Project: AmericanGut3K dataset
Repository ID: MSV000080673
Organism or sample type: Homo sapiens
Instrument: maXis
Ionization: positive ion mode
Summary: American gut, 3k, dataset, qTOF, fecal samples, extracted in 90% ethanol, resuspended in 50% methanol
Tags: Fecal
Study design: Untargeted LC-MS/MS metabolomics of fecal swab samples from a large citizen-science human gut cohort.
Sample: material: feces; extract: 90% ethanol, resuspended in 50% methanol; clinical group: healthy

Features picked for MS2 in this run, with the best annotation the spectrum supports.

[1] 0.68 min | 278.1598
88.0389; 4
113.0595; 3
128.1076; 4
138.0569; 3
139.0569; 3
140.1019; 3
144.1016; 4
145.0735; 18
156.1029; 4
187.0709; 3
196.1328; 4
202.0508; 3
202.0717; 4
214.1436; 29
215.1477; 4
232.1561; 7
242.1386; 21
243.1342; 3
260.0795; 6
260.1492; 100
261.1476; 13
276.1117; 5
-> Likely formula C12H23NO6 ([M+H]+, ion C12H24NO6+).
Peak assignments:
88.0389: C3H6NO2+
144.1016: C7H14NO2+
196.1328: C11H18NO2+ loss of CH6O4
214.1436: C11H20NO3+ loss of CH2O2 + H2O
242.1386: C12H20NO4+ loss of 2 H2O
260.1492: C12H22NO5+ loss of H2O

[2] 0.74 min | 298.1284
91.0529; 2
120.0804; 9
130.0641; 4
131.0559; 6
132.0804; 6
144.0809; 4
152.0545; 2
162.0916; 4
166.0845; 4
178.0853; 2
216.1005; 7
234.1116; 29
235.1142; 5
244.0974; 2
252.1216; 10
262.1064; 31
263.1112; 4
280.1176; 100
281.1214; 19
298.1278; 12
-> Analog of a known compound (O=CC(NC(Cc1ccccc1)C(=O)O)C(O)C(O)C(O)CO); mass difference -30.0106, -CH2O. That gives C14H19NO6 ([M+H]+). The scaffold is a hypothesis.
Peak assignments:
120.0804: C8H10N+
130.0641: C9H8N+
132.0804: C9H10N+
144.0809: C10H10N+
162.0916: C10H12NO+
178.0853: C10H12NO2+
216.1005: C13H14NO2+ loss of CH6O4
234.1116: C13H16NO3+ loss of CH2O2 + H2O
252.1216: C13H18NO4+ loss of CH2O2
262.1064: C14H16NO4+ loss of 2 H2O
280.1176: C14H18NO5+ loss of H2O
298.1278: precursor

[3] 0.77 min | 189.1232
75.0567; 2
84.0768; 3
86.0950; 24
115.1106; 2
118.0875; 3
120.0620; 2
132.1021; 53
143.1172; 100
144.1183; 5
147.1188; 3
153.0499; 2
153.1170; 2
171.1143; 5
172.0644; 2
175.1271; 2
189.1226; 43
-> C8H16N2O3, seen as [M+H]+. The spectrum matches Gly-Leu, O=C(CN)NC(CC(C)C)C(=O)O (MSI level 2). Regioisomers cannot be ruled out by MS2. Belongs to Organic acids and derivatives > Carboxylic acids and derivatives.
Peak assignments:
132.1021: C6H14NO2+ loss of C2H3NO
143.1172: C7H15N2O+ loss of CH2O2
189.1226: precursor

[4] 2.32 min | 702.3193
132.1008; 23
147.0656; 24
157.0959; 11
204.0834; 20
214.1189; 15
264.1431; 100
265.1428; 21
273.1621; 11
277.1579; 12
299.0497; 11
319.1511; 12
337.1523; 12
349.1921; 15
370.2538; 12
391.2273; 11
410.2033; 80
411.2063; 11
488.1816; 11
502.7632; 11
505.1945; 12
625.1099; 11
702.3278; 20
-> Formula C37H41F2N7O5 ([M+H]+), rings plus double bonds: 20. No structure assigned.
Peak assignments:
132.1008: C6H14NO2+
157.0959: C7H13N2O2+
410.2033: C24H26F2N3O+

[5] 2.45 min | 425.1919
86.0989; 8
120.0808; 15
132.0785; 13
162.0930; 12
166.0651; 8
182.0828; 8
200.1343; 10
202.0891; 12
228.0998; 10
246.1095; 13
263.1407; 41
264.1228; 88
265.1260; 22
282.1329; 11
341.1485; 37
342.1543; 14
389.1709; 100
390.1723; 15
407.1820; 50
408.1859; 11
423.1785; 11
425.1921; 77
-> Likely formula C20H28N2O8 ([M+H]+, ion C20H29N2O8+). Class: Carboxylic acids and derivatives.
Ranked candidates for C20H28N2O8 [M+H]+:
O=C(CNC(Cc1ccccc1)C(=O)N1CCCC1C(=O)O)C(O)C(O)C(O)CO (in silico), p=11%
O=C(O)C1CCCN1C(=O)C(Cc1ccccc1)NCC1(O)OC(CO)C(O)C1O (in silico), p=4%
not listed, p=85%
Peak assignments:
120.0808: C8H10N+
166.0651: C12H8N+
264.1228: C14H18NO4+
282.1329: C14H20NO5+
341.1485: C19H21N2O4+ loss of CH8O4
389.1709: C20H25N2O6+ loss of 2 H2O
425.1921: precursor

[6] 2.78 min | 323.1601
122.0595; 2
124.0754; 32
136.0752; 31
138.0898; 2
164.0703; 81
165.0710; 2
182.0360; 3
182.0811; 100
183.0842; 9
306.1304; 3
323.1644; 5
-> Tentative composition C16H23N2O5+.
Peak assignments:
124.0754: C7H10NO+
136.0752: C8H10NO+
164.0703: C9H10NO2+
182.0811: C9H12NO3+

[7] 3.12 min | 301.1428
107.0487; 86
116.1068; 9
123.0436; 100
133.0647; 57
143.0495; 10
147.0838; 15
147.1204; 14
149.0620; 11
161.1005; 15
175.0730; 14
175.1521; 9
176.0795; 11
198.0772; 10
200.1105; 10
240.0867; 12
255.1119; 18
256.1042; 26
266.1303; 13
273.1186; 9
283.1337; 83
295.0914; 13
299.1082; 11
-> The ion is C18H21O4+.
Peak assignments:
107.0487: C7H7O+
123.0436: C7H7O2+
133.0647: C9H9O+
143.0495: C10H7O+
266.1303: C18H18O2+•

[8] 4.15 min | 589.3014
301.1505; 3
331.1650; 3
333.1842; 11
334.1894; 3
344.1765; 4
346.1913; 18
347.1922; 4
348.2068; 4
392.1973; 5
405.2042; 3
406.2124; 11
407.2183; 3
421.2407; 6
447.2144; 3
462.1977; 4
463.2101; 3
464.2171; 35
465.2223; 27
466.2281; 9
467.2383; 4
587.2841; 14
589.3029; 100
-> Likely formula C33H40N4O6 ([M+H]+, ion C33H41N4O6+). Class: Tetrapyrroles and derivatives.
Ranked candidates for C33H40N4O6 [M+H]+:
CC=C1C(=Cc2[nH]c(C=C3N=C(CC4NC(=O)C(CC)=C4C)C(C)=C3CCC(=O)O)c(CCC(=O)O)c2C)NC(=O)C1C (in silico), p=11%
not listed, p=89%
Peak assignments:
301.1505: C12H21N4O5+
331.1650: C18H23N2O4+
333.1842: C23H25O2+
344.1765: C24H24O2+•
348.2068: C22H26N3O+
405.2042: C26H29O4+
447.2144: C28H31O5+
463.2101: C28H31O6+
464.2171: C26H30N3O5+
467.2383: C26H33N3O5+•
589.3029: precursor

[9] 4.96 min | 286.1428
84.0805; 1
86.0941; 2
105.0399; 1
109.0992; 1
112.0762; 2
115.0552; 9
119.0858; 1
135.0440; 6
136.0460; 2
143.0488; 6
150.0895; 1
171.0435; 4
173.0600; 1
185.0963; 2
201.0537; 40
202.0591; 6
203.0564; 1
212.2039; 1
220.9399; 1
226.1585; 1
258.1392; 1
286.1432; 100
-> The ion is C17H20NO3+. Class: Benzodioxoles.
Peak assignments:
112.0762: C6H10NO+
135.0440: C8H7O2+
143.0488: C10H7O+
171.0435: C11H7O2+
201.0537: C12H9O3+ loss of C5H11N
286.1432: precursor

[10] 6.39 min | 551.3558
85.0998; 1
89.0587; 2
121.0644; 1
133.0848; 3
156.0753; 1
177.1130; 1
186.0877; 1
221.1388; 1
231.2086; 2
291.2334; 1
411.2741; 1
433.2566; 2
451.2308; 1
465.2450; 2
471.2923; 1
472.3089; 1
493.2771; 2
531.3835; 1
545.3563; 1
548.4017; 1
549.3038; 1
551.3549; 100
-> Likely formula C29H52O8 ([M+Na]+, ion C29H52NaO8+). Another ion of the same compound would help confirm this.
Peak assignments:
121.0644: C8H9O+
411.2741: C23H39O6+
465.2450: C23H38NaO8+ loss of C6H14
493.2771: C25H42NaO8+ loss of C4H10
551.3549: precursor

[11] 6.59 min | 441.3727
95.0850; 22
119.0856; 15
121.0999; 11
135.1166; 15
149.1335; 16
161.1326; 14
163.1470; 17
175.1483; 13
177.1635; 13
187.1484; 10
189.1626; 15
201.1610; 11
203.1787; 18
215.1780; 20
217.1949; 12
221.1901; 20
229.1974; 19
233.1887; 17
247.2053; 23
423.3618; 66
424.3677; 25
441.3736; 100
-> Level 3: C30H48O2 | [M+H]+ | Soyaspongenol C or isomer | C12(C)CCC3(C)C=CC(C)(C)CC3C1=CCC1C3(C)CCC(O)C(C)(CO)C3CCC12C. (Lipids and lipid-like molecules / Prenol lipids).
Peak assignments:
95.0850: C7H11+
119.0856: C9H11+
121.0999: C9H13+
135.1166: C10H15+
161.1326: C12H17+
163.1470: C12H19+
175.1483: C13H19+
177.1635: C13H21+
187.1484: C14H19+
189.1626: C14H21+
203.1787: C15H23+
215.1780: C16H23+
217.1949: C16H25+
221.1901: C15H25O+
233.1887: C16H25O+
247.2053: C17H27O+
423.3618: C30H47O+ loss of H2O
441.3736: precursor
